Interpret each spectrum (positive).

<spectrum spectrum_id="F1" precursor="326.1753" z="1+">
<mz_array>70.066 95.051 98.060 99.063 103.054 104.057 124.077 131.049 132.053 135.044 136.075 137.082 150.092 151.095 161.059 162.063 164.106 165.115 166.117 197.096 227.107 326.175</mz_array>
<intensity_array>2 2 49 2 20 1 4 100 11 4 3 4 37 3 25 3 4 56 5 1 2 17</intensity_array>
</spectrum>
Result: Ion formula C20H24NO3+; adduct and structure open. Likely class: Benzodioxoles. Observed at 6.6 min.

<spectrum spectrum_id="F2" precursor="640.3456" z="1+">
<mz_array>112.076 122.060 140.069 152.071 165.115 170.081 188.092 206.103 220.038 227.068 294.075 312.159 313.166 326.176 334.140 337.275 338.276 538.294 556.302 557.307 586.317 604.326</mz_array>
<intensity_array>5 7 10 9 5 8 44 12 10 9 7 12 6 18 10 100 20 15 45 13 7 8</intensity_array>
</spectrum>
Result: Likely formula C29H54NO12P ([M+H]+, ion C29H55NO12P+). Likely class: Glycerophospholipids. Observed at 6.6 min.
Possible structures for C29H54NO12P [M+H]+ (probability): CCCCCC=CCC=CCCCCCCCC(=O)OCC(O)COP(=O)(O)OCCNCC1(O)OCC(O)C(O)C1O 0.44; CCCCCC=CCC=CCCCCCCCC(=O)OC(CO)COP(=O)(O)OCCNCC1(O)OCC(O)C(O)C1O 0.27; Hexosyl LPE 18:2, CCCCCC=CCC=CCCCCCCCC(=O)OC(CO)COP(=O)(O)OCCNC1OC(CO)C(O)C(O)C1O 0.06; something else 0.23

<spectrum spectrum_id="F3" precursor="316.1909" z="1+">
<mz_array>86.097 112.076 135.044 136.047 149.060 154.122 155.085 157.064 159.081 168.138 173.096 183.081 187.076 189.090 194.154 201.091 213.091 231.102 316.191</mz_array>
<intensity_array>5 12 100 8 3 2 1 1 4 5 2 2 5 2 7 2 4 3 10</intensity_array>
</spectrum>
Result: Formula C19H25NO3, ion [M+H]+. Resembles piperettine (O=C(CCCCC=Cc1ccc2c(c1)OCO2)N1CCCCC1) but not peak for peak; possibly an isomer. Compound class: Organoheterocyclic compounds / Benzodioxoles. Observed at 6.7 min.

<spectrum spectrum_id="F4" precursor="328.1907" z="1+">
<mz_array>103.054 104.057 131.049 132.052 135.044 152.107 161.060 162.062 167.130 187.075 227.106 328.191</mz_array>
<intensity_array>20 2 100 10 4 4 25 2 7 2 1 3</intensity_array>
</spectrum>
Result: Ion formula C20H26NO3+; adduct and structure open. Likely class: Benzodioxoles. Observed at 6.8 min.

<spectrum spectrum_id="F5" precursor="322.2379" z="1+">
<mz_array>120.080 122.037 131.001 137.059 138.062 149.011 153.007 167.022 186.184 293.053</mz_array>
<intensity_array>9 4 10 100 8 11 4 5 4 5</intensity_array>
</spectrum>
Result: Ion formula C19H32NO3+; adduct and structure open. Likely class: Phenols. Observed at 6.8 min.

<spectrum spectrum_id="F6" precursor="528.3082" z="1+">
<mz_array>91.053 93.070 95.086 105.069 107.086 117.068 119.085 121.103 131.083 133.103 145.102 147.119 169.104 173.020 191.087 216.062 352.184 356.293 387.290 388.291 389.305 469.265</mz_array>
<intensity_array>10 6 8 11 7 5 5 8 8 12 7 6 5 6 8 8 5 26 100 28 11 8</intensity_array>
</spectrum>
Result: LPE 22:5, C27H46NO7P, [M+H]+; lysophosphatidylethanolamine by its class-specific fragments. The chain is known only by its carbons and double bonds. Observed at 6.9 min.

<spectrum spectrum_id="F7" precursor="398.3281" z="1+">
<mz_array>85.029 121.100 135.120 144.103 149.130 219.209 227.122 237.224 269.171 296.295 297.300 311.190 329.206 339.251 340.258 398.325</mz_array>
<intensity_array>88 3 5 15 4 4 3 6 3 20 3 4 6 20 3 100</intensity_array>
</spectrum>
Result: Lipid: CAR 16:1 (C23H43NO4, [M+H]+). Observed at 7.0 min.

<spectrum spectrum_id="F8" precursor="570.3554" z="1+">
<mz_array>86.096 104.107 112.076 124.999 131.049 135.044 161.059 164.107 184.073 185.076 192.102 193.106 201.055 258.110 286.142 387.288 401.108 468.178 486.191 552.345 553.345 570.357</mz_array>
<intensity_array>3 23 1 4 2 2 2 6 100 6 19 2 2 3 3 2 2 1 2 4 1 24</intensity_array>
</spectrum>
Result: Level 3: LPC 22:5 | C30H52NO7P | [M+H]+. Double-bond position and branching are not determined. Observed at 7.0 min.

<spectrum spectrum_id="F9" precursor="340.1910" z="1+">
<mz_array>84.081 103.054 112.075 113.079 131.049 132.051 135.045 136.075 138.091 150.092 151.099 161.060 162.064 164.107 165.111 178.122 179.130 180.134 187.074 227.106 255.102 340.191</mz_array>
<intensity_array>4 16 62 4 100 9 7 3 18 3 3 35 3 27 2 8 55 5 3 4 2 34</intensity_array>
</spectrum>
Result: Ion formula C21H26NO3+; adduct and structure open. Likely class: Benzodioxoles. Observed at 7.0 min.

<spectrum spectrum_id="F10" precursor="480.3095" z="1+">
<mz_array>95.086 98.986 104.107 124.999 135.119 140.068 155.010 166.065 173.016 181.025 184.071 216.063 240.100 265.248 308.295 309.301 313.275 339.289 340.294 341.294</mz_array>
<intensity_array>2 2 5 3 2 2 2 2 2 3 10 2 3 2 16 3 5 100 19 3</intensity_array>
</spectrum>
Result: Ion formula C23H47NO7P+; adduct and structure open. Likely class: Glycerophospholipids. Observed at 7.1 min.

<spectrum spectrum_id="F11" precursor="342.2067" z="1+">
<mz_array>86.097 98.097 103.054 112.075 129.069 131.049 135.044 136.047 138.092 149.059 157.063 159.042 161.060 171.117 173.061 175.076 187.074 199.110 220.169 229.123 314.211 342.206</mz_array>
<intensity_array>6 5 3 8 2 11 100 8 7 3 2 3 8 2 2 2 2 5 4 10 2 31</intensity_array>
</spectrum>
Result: [M+H]+, C21H27NO3, O=C(C=CCCCCC=Cc1ccc2c(c1)OCO2)N1CCCCC1, Pipernonaline [level 2]. Class: Organoheterocyclic compounds > Benzodioxoles. Observed at 7.2 min.

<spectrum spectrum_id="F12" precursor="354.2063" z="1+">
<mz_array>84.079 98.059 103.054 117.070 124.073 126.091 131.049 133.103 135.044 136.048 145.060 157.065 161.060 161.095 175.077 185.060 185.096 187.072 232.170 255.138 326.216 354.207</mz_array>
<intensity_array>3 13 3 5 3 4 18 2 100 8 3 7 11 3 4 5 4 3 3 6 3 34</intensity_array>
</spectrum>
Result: Ion formula C22H28NO3+; adduct and structure open. Likely class: Benzodioxoles. Observed at 7.3 min.

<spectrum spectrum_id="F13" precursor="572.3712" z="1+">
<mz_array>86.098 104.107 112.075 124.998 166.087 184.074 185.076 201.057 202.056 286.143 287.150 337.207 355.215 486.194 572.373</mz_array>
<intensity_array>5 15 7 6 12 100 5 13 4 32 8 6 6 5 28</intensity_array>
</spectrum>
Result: lysophosphatidylcholine; LPC 22:4; C30H54NO7P; [M+H]+. Observed at 7.3 min.

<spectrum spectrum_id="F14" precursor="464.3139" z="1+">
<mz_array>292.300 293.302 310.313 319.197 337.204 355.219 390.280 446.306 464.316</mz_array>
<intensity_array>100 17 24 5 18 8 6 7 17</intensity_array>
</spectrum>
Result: LPE O-18:2, C23H46NO6P, [M+H]+ (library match). Double-bond position and branching are not determined. (ether lysophosphatidylethanolamine). Observed at 7.3 min.

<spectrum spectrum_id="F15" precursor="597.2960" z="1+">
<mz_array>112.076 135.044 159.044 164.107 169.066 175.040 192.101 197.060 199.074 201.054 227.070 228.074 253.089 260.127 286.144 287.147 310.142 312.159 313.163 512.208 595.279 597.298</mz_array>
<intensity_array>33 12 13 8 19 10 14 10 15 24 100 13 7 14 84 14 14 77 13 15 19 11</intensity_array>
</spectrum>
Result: Likely formula C36H40N2O6 ([M+H]+, ion C36H41N2O6+). Likely class: Benzodioxoles. Observed at 7.3 min.
Possible structures for C36H40N2O6 [M+H]+ (probability): O=C(C1C=CC(C=Cc2ccc3c(c2)OCO3)C(C=Cc2ccc3c(c2)OCO3)C1C(=O)N1CCCCC1)N1CCCCC1 0.07; Pipercyclobutanamide B, O=C(C=CC1C(C=CC=Cc2ccc3c(c2)OCO3)C(C(=O)N2CCCCC2)C1c1ccc2c(c1)OCO2)N1CCCCC1 0.05; O=C(C=CC1C(C=Cc2ccc3c(c2)OCO3)C(C=Cc2ccc3c(c2)OCO3)C1C(=O)N1CCCCC1)N1CCCCC1 0.04; O=C(C=CC1C(C=Cc2ccc3c(c2)OCO3)C(C=CC(=O)N2CCCCC2)C1c1ccc2c(c1)OCO2)N1CCCCC1 (in silico) 0.04; something else 0.80

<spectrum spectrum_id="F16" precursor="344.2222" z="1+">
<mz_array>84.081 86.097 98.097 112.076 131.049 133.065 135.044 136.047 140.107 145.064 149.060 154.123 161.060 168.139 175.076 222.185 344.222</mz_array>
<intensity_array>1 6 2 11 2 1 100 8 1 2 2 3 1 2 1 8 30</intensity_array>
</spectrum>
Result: Level 2: Piperolein B | C21H29NO3 | [M+H]+ | O=C(CCCCCCC=Cc1ccc2c(c1)OCO2)N1CCCCC1 A positional isomer or stereoisomer could give the same spectrum. Compound class: Organoheterocyclic compounds > Benzodioxoles. Observed at 7.4 min.

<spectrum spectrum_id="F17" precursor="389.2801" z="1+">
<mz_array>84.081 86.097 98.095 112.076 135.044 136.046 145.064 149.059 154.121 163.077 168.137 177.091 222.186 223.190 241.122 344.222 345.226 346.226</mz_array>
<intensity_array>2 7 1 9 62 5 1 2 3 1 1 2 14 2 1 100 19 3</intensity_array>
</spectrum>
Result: Likely formula C23H33NO3 ([M+NH4]+, ion C23H37N2O3+). Likely class: Benzodioxoles. Observed at 7.4 min.
Possible structures for C23H33NO3 [M+NH4]+ (probability): 11-(1,3-benzodioxol-5-yl)-1-piperidin-1-ylundec-10-en-1-one, O=C(CCCCCCCCC=Cc1ccc2c(c1)OCO2)N1CCCCC1 (in silico) 0.21; something else 0.79

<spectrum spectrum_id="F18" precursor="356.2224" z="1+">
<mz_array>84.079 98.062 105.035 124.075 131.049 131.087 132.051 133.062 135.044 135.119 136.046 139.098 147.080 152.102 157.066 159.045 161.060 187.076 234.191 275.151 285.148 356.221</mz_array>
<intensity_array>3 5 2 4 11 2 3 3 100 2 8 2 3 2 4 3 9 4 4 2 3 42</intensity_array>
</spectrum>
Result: Ion formula C22H30NO3+; adduct and structure open. Likely class: Benzodioxoles. Observed at 7.4 min.

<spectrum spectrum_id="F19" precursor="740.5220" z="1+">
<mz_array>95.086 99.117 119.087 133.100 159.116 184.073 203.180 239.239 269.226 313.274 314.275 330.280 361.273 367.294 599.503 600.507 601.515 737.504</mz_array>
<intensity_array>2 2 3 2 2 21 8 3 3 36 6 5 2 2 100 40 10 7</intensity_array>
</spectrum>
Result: Ion formula C41H75NO8P+; adduct and structure open. Likely class: Glycerophospholipids. Observed at 7.7 min.

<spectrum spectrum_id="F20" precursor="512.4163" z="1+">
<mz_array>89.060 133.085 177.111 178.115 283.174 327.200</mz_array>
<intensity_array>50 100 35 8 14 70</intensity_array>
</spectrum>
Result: Likely formula C26H54O8 ([M+NH4]+, ion C26H58NO8+). Likely class: Organooxygen compounds. Observed at 7.7 min.
Possible structures for C26H54O8 [M+NH4]+ (probability): Dodecylheptaglycol, CCCCCCCCCCCCOCCOCCOCCOCCOCCOCCOCCO 0.30; CCCCCCCCCCC(C)OCCOCCOCCOCCOCCOCCOCCO (in silico) 0.05; something else 0.65

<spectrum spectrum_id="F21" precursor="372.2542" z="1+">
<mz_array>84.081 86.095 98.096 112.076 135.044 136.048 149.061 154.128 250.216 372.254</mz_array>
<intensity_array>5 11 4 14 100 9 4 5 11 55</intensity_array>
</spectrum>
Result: Likely formula C23H33NO3 ([M+H]+, ion C23H34NO3+). Likely class: Benzodioxoles. Observed at 8.0 min.
Possible structures for C23H33NO3 [M+H]+ (probability): 11-(1,3-benzodioxol-5-yl)-1-piperidin-1-ylundec-10-en-1-one, O=C(CCCCCCCCC=Cc1ccc2c(c1)OCO2)N1CCCCC1 (in silico) 0.22; something else 0.78

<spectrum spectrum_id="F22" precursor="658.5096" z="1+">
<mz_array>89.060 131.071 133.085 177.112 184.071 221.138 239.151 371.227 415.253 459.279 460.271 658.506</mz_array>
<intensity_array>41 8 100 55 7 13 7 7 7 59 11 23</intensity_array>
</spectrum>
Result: Likely formula C33H68O11 ([M+NH4]+, ion C33H72NO11+). Likely class: Organooxygen compounds. Observed at 8.1 min.
Possible structures for C33H68O11 [M+NH4]+ (probability): CCCCCCCCCCCC(C)OCCOCCOCCOCCOCCOCCOCCOCCOCCOCCO 0.13; C13-Alcohol-10-ethoxylate, CCCCCCCCCCCCCOCCOCCOCCOCCOCCOCCOCCOCCOCCOCCO 0.11; something else 0.76

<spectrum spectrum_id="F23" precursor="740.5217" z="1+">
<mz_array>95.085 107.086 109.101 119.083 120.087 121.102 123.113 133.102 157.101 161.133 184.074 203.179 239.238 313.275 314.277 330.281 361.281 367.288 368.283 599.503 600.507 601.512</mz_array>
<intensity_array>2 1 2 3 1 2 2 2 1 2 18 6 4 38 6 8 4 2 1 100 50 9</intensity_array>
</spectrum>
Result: Ion formula C41H75NO8P+; adduct and structure open. Likely class: Glycerophospholipids. Observed at 8.2 min.

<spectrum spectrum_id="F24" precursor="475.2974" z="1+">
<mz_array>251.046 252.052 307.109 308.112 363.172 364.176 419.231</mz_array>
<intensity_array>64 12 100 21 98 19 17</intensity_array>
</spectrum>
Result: Likely formula C28H43O4P ([M+H]+, ion C28H44O4P+). Likely class: Organic phosphoric acids and derivatives. Observed at 8.3 min.
Possible structures for C28H43O4P [M+H]+ (probability): bis(2,4-ditert-butylphenyl) hydrogen phosphate, CC(C)(C)c1ccc(OP(=O)(O)Oc2ccc(C(C)(C)C)cc2C(C)(C)C)c(C(C)(C)C)c1 0.30; bis(2,6-ditert-butylphenyl) hydrogen phosphate, CC(C)(C)c1cccc(C(C)(C)C)c1OP(=O)(O)Oc1c(C(C)(C)C)cccc1C(C)(C)C 0.07; CC(C)(C)CC(C)(C)c1ccc(OP(=O)(O)Oc2ccc(C(C)(C)CC(C)(C)C)cc2)cc1 0.04; bis(3,5-ditert-butylphenyl) hydrogen phosphate, CC(C)(C)c1cc(OP(=O)(O)Oc2cc(C(C)(C)C)cc(C(C)(C)C)c2)cc(C(C)(C)C)c1 0.03; something else 0.56

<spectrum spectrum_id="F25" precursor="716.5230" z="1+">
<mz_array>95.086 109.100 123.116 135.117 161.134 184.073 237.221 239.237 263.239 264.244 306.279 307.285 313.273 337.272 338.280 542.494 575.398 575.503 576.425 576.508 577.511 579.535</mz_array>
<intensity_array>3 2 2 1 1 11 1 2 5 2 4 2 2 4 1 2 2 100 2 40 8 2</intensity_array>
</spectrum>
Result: Ion formula C39H75NO8P+; adduct and structure open. Likely class: Glycerophospholipids. Observed at 9.1 min.

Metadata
Source given for the study: food metagenome
Instrument: maXis
Preparation in this study: Standard ethanol extraction; C18 reversed-phase UHPLC; Bruker maXis Impact Q-TOF, positive polarity data-dependent MS/MS.
Extract: ethanol
Method: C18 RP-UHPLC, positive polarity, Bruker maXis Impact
Material: uncured jalapenocheddar beef and pork bratwurst uncooked
Dataset: GFOP - Food - Plate5 meat
